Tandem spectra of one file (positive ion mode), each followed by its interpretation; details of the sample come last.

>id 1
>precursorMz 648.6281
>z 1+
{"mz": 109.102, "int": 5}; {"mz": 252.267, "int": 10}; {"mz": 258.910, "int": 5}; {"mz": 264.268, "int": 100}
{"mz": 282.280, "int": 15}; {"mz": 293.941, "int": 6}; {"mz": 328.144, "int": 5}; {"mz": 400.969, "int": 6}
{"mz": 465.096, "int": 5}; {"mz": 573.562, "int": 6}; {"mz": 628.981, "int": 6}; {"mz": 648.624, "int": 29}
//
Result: Lipid: Cer 18:1;O2/24:1 (C42H81NO3, [M+H]+). Eluted at 24.4 min.
Fragment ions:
m/z 109.102 C8H13+
m/z 252.267 C17H34N+
m/z 264.268 C18H34N+
m/z 282.280 C18H36NO+
m/z 573.562 C39H73O2+ (loss of C3H9NO)
m/z 648.624 C42H82NO3+ (precursor)

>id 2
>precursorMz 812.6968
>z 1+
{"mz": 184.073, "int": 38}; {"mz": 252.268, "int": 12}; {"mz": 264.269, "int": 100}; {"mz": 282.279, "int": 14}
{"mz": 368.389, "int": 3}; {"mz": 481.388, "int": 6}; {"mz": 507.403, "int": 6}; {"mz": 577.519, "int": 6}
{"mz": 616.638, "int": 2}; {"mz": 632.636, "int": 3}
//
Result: Fragments are those of a hexosylceramide. Mass fits HexCer 18:1;O2/24:0, C48H93NO8, as [M+H]+. Double-bond positions are not determined. Eluted at 24.4 min.
Fragment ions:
m/z 252.268 C17H34N+
m/z 264.269 C18H34N+
m/z 282.279 C18H36NO+
m/z 481.388 C29H53O5+
m/z 577.519 C37H69O4+

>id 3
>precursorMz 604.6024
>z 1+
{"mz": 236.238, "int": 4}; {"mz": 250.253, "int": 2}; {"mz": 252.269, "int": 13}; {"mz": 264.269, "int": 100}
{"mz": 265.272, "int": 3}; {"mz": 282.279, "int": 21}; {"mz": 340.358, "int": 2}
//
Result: Head-group and chain ions give ceramide: Cer 18:1;O2/22:0, C40H79NO3, [M+H-H2O]+. Double-bond positions are not determined. Eluted at 24.4 min.
Fragment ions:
m/z 252.269 C17H34N+
m/z 264.269 C18H34N+
m/z 282.279 C18H36NO+

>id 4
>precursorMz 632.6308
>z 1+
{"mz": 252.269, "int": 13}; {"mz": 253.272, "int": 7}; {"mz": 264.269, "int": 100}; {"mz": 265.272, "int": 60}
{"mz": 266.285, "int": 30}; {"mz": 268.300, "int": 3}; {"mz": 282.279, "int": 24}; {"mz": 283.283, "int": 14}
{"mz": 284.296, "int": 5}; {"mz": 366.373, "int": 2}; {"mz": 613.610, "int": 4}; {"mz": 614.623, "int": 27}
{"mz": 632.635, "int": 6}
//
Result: Cer 18:1;O2/24:0, C42H83NO3, [M+H-H2O]+; ceramide by its class-specific fragments. Double-bond positions are not determined. Eluted at 24.4 min.
Fragment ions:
m/z 252.269 C17H34N+
m/z 264.269 C18H34N+
m/z 266.285 C18H36N+
m/z 282.279 C18H36NO+
m/z 284.296 C18H38NO+
m/z 614.623 C42H80NO+ (loss of H2O)
m/z 632.635 C42H82NO2+ (precursor)

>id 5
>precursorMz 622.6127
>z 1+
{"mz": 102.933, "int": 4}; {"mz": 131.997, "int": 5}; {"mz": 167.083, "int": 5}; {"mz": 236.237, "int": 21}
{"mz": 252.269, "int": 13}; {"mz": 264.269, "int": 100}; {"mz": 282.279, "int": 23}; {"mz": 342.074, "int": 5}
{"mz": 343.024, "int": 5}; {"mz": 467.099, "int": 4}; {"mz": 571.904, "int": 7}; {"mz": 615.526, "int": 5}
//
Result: Head-group and chain ions give ceramide: Cer 18:1;O2/22:0, C40H79NO3, [M+H]+. Eluted at 24.4 min.
Fragment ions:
m/z 236.237 C16H30N+
m/z 252.269 C17H34N+
m/z 264.269 C18H34N+
m/z 282.279 C18H36NO+

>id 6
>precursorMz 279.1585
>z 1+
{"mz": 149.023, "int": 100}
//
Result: C16H23O4+; most likely C16H22O4 as [M+H]+. No structure assigned. Class: Benzene and substituted derivatives. Eluted at 24.7 min.
Fragment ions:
m/z 149.023 C8H5O3+
Chance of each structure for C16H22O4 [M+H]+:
Dibutyl phthalate, CCCCOC(=O)c1ccccc1C(=O)OCCCC, p=0.29
Octyl hydrogen phthalate, CCCCCCCCOC(=O)c1ccccc1C(=O)O, p=0.07
Diisobutyl phthalate, CC(C)COC(=O)c1ccccc1C(=O)OCC(C)C, p=0.07
none of these, p=0.57

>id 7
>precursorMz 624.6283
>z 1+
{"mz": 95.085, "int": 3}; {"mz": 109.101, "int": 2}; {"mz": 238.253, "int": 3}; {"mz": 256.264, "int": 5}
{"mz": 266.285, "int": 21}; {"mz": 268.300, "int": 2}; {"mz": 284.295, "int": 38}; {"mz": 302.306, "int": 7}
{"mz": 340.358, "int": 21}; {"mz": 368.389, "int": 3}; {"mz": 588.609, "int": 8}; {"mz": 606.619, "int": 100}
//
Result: Cer 40:0;O2, C40H81NO3, [M+H]+ (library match). Eluted at 24.7 min.
Fragment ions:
m/z 95.085 C7H11+
m/z 109.101 C8H13+
m/z 238.253 C16H32N+
m/z 256.264 C16H34NO+
m/z 266.285 C18H36N+
m/z 268.300 C18H38N+
m/z 284.295 C18H38NO+
m/z 302.306 C18H40NO2+
m/z 340.358 C22H46NO+
m/z 368.389 C24H50NO+
m/z 588.609 C40H78NO+ (loss of 2 H2O)
m/z 606.619 C40H80NO2+ (loss of H2O)

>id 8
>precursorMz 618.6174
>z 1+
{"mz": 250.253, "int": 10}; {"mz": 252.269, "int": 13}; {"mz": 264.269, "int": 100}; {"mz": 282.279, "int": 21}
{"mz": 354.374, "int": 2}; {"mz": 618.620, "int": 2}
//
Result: Cer 18:1;O2/23:0, C41H81NO3, [M+H-H2O]+; ceramide by its class-specific fragments. Eluted at 24.8 min.
Fragment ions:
m/z 250.253 C17H32N+
m/z 252.269 C17H34N+
m/z 264.269 C18H34N+
m/z 282.279 C18H36NO+
m/z 618.620 C41H80NO2+ (precursor)

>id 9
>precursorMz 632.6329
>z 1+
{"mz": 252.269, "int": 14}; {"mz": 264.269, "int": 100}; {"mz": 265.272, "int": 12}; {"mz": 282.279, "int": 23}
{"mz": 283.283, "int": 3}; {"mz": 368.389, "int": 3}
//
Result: Ion formula C42H82NO2+; adduct and structure open. Class: Sphingolipids. Eluted at 25.2 min.
Fragment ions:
m/z 252.269 C17H34N+
m/z 264.269 C18H34N+
m/z 282.279 C18H36NO+

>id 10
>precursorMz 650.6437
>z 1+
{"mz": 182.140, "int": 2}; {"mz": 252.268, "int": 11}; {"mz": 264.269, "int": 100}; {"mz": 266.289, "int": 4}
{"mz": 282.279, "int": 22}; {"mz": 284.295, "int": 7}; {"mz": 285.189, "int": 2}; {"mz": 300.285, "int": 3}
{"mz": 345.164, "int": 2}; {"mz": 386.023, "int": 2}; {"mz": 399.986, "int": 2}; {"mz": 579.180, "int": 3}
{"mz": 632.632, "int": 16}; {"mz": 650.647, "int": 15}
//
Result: Fragments are those of a ceramide. Mass fits Cer 18:1;O2/24:0, C42H83NO3, as [M+H]+. Double-bond positions are not determined. Eluted at 25.2 min.
Fragment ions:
m/z 252.268 C17H34N+
m/z 264.269 C18H34N+
m/z 282.279 C18H36NO+
m/z 284.295 C18H38NO+
m/z 632.632 C42H82NO2+ (loss of H2O)
m/z 650.647 C42H84NO3+ (precursor)

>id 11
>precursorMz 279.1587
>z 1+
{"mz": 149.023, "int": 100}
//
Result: C16H23O4+; most likely C16H22O4 as [M+H]+. No structure assigned. Class: Benzene and substituted derivatives. Eluted at 25.5 min.
Fragment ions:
m/z 149.023 C8H5O3+
Chance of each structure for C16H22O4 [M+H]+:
Dibutyl phthalate, CCCCOC(=O)c1ccccc1C(=O)OCCCC, p=0.29
Diisobutyl phthalate, CC(C)COC(=O)c1ccccc1C(=O)OCC(C)C, p=0.07
Octyl hydrogen phthalate, CCCCCCCCOC(=O)c1ccccc1C(=O)O, p=0.06
none of these, p=0.58

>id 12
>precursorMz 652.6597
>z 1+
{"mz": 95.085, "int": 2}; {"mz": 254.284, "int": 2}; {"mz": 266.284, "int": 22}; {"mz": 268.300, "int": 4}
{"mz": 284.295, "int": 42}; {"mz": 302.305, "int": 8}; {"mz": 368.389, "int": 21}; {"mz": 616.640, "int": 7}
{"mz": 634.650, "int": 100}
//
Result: Cer 42:0;O2, C42H85NO3, [M+H]+ (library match). Eluted at 25.5 min.
Fragment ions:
m/z 95.085 C7H11+
m/z 254.284 C17H36N+
m/z 266.284 C18H36N+
m/z 268.300 C18H38N+
m/z 284.295 C18H38NO+
m/z 302.305 C18H40NO2+
m/z 368.389 C24H50NO+
m/z 616.640 C42H82NO+ (loss of 2 H2O)
m/z 634.650 C42H84NO2+ (loss of H2O)

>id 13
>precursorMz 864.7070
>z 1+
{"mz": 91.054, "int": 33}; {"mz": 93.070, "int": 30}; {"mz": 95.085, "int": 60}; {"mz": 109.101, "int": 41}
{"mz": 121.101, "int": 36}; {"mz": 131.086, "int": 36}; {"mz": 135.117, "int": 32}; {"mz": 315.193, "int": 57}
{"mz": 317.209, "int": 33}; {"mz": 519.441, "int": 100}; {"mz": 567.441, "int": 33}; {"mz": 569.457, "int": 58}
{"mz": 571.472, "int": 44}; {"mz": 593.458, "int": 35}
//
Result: [M+NH4]+ of TG 52:8, C55H90O6 (rule-based lipid annotation). Eluted at 25.7 min.
Fragment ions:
m/z 91.054 C7H7+
m/z 93.070 C7H9+
m/z 95.085 C7H11+
m/z 109.101 C8H13+
m/z 121.101 C9H13+
m/z 131.086 C10H11+
m/z 135.117 C10H15+
m/z 519.441 C33H59O4+
m/z 567.441 C37H59O4+
m/z 569.457 C37H61O4+
m/z 571.472 C37H63O4+
m/z 593.458 C39H61O4+

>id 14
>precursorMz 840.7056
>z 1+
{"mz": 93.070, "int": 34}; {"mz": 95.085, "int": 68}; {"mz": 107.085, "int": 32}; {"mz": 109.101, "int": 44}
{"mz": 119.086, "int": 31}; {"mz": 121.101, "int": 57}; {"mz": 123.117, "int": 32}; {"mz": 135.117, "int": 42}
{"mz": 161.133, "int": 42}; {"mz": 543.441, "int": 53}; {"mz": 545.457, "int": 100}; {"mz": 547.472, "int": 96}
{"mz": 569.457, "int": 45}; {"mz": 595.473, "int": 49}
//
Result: Level 3: TG 50:6 | C53H90O6 | [M+NH4]+. Eluted at 25.8 min.
Fragment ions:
m/z 93.070 C7H9+
m/z 95.085 C7H11+
m/z 107.085 C8H11+
m/z 109.101 C8H13+
m/z 119.086 C9H11+
m/z 121.101 C9H13+
m/z 123.117 C9H15+
m/z 135.117 C10H15+
m/z 161.133 C12H17+
m/z 543.441 C35H59O4+
m/z 545.457 C35H61O4+
m/z 547.472 C35H63O4+
m/z 569.457 C37H61O4+
m/z 595.473 C39H63O4+

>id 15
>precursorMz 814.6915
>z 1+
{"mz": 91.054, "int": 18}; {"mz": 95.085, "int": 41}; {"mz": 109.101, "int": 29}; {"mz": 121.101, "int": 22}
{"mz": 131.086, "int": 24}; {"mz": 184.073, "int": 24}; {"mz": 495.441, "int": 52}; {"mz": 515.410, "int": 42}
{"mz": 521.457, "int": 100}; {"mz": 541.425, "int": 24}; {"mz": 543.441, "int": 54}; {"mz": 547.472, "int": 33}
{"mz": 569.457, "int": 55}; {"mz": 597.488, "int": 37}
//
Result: triacylglycerol; TG 48:5; C51H88O6; [M+NH4]+. Only the total of carbons and double bonds is known. Eluted at 25.9 min.
Fragment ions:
m/z 91.054 C7H7+
m/z 95.085 C7H11+
m/z 109.101 C8H13+
m/z 121.101 C9H13+
m/z 131.086 C10H11+
m/z 495.441 C31H59O4+
m/z 515.410 C33H55O4+
m/z 521.457 C33H61O4+
m/z 541.425 C35H57O4+
m/z 543.441 C35H59O4+
m/z 547.472 C35H63O4+
m/z 569.457 C37H61O4+
m/z 597.488 C39H65O4+

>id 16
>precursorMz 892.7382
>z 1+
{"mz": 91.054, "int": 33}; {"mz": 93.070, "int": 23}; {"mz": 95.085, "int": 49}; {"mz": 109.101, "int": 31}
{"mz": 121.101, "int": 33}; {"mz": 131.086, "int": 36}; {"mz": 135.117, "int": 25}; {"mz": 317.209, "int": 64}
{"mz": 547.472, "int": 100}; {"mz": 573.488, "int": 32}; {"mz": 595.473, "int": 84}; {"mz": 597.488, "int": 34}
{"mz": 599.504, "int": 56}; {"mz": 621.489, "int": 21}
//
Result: [M+NH4]+ of TG 54:8, C57H94O6 (rule-based lipid annotation). Eluted at 26.2 min.
Fragment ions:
m/z 91.054 C7H7+
m/z 93.070 C7H9+
m/z 95.085 C7H11+
m/z 109.101 C8H13+
m/z 121.101 C9H13+
m/z 131.086 C10H11+
m/z 135.117 C10H15+
m/z 547.472 C35H63O4+
m/z 573.488 C37H65O4+
m/z 595.473 C39H63O4+
m/z 597.488 C39H65O4+
m/z 599.504 C39H67O4+
m/z 621.489 C41H65O4+

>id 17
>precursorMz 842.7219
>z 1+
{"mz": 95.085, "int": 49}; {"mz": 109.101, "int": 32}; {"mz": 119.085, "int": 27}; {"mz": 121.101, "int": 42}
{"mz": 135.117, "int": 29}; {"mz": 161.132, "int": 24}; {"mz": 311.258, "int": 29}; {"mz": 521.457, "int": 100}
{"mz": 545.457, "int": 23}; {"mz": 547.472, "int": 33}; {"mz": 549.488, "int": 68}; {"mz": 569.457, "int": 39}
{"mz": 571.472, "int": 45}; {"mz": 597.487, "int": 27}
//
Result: triacylglycerol; TG 50:5; C53H92O6; [M+NH4]+. Sum composition; the individual chains are not resolved. Eluted at 26.4 min.
Fragment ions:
m/z 95.085 C7H11+
m/z 109.101 C8H13+
m/z 119.085 C9H11+
m/z 121.101 C9H13+
m/z 135.117 C10H15+
m/z 161.132 C12H17+
m/z 311.258 C19H35O3+
m/z 521.457 C33H61O4+
m/z 545.457 C35H61O4+
m/z 547.472 C35H63O4+
m/z 549.488 C35H65O4+
m/z 569.457 C37H61O4+
m/z 571.472 C37H63O4+
m/z 597.487 C39H65O4+

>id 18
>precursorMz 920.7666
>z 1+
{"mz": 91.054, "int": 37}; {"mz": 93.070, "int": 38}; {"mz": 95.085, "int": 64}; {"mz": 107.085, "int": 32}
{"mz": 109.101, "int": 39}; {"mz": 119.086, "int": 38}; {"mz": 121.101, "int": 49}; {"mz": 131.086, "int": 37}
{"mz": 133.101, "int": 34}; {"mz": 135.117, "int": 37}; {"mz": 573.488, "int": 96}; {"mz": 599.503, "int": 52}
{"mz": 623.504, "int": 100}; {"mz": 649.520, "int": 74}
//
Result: Lipid: TG 56:8 (C59H98O6, [M+NH4]+). Only the total of carbons and double bonds is known. Eluted at 26.5 min.
Fragment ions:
m/z 91.054 C7H7+
m/z 93.070 C7H9+
m/z 95.085 C7H11+
m/z 107.085 C8H11+
m/z 109.101 C8H13+
m/z 119.086 C9H11+
m/z 121.101 C9H13+
m/z 131.086 C10H11+
m/z 133.101 C10H13+
m/z 135.117 C10H15+
m/z 573.488 C37H65O4+
m/z 599.503 C39H67O4+
m/z 623.504 C41H67O4+
m/z 649.520 C43H69O4+

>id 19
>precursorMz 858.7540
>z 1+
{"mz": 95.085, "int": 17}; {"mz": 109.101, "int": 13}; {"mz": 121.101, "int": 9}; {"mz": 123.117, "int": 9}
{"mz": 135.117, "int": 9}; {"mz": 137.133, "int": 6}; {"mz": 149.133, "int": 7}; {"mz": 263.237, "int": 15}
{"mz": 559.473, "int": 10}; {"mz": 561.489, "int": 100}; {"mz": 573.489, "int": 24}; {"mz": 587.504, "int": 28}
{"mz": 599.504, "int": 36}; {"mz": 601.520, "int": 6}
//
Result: [M+NH4]+ of TG 51:4, C54H96O6 (rule-based lipid annotation). Eluted at 26.9 min.
Fragment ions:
m/z 95.085 C7H11+
m/z 109.101 C8H13+
m/z 121.101 C9H13+
m/z 123.117 C9H15+
m/z 135.117 C10H15+
m/z 137.133 C10H17+
m/z 149.133 C11H17+
m/z 263.237 C18H31O+
m/z 559.473 C36H63O4+
m/z 561.489 C36H65O4+
m/z 573.489 C37H65O4+
m/z 587.504 C38H67O4+
m/z 599.504 C39H67O4+
m/z 601.520 C39H69O4+

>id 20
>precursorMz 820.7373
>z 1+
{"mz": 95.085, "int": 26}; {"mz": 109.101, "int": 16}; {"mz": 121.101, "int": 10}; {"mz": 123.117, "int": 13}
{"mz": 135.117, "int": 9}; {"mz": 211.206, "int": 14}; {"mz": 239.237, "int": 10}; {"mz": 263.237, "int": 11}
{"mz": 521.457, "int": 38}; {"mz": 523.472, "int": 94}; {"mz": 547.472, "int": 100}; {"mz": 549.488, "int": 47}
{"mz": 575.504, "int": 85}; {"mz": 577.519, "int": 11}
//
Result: [M+NH4]+ of TG 48:2, C51H94O6 (rule-based lipid annotation). Eluted at 27.2 min.
Fragment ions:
m/z 95.085 C7H11+
m/z 109.101 C8H13+
m/z 121.101 C9H13+
m/z 123.117 C9H15+
m/z 135.117 C10H15+
m/z 211.206 C14H27O+
m/z 239.237 C16H31O+
m/z 263.237 C18H31O+
m/z 521.457 C33H61O4+
m/z 523.472 C33H63O4+
m/z 547.472 C35H63O4+
m/z 549.488 C35H65O4+
m/z 575.504 C37H67O4+
m/z 577.519 C37H69O4+

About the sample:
Sample origin: Homo sapiens
MS platform: LTQ Velos ETD
This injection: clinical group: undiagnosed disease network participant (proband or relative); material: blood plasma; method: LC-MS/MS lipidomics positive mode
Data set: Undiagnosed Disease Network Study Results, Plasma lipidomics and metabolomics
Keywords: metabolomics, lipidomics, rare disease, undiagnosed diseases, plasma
